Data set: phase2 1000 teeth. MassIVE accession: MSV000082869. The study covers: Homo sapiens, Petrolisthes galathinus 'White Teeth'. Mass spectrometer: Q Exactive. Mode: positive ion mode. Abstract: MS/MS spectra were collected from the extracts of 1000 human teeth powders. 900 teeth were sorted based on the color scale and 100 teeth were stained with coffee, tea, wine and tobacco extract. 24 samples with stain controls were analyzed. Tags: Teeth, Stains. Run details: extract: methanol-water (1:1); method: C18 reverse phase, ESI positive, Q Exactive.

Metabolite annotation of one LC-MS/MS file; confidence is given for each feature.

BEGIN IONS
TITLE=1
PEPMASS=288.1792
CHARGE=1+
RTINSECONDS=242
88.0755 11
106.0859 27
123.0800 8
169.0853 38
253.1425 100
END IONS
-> The ion is C14H26NO5+. (p = 0.92).
Assigned peaks: 253.1425 = C14H21O4+; 169.0853 = C9H13O3+; 123.0800 = C8H11O+

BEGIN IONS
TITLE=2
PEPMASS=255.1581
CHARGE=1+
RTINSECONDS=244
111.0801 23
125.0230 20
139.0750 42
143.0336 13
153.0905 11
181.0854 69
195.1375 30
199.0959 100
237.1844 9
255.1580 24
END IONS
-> The ion is C14H23O4+. (p = 0.99).
Assigned peaks: 255.1580 = precursor; 199.0959 = C10H15O4+; 195.1375 = C12H19O2+; 181.0854 = C10H13O3+; 153.0905 = C9H13O2+; 143.0336 = C6H7O4+; 139.0750 = C8H11O2+; 125.0230 = C6H5O3+; 111.0801 = C7H11O+

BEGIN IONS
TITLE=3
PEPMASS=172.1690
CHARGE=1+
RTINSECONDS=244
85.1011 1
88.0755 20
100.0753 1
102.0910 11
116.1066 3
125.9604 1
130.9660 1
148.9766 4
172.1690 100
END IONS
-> Ion C10H22NO+, likely [M+H]+ of C10H21NO; structure open. (p = 0.99).
Chance of each structure for C10H21NO [M+H]+: Decanamide, CCCCCCCCCC(N)=O, p=12%; N,N-Dimethyloctanamide, CCCCCCCC(=O)N(C)C, p=7%; other, p=81%
Assigned peaks: 172.1690 = precursor; 116.1066 = C6H14NO+; 102.0910 = C5H12NO+; 100.0753 = C5H10NO+; 88.0755 = C4H10NO+; 85.1011 = C6H13+

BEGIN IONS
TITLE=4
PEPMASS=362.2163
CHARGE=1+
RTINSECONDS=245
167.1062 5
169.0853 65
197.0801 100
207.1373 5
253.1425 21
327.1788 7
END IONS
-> Ion C17H32NO7+, likely [M+NH4]+ of C17H28O7; structure open. (p = 0.83).
Assigned peaks: 327.1788 = C17H27O6+; 253.1425 = C14H21O4+; 197.0801 = C10H13O4+; 169.0853 = C9H13O3+; 167.1062 = C10H15O2+

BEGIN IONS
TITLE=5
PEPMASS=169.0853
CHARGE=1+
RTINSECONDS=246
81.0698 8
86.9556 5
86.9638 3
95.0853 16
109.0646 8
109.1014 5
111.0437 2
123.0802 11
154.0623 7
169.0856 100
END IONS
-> The ion is C9H13O3+. (p = 0.99).
Assigned peaks: 169.0856 = precursor; 154.0623 = C8H10O3+•; 123.0802 = C8H11O+; 111.0437 = C6H7O2+; 109.0646 = C7H9O+; 95.0853 = C7H11+; 81.0698 = C6H9+
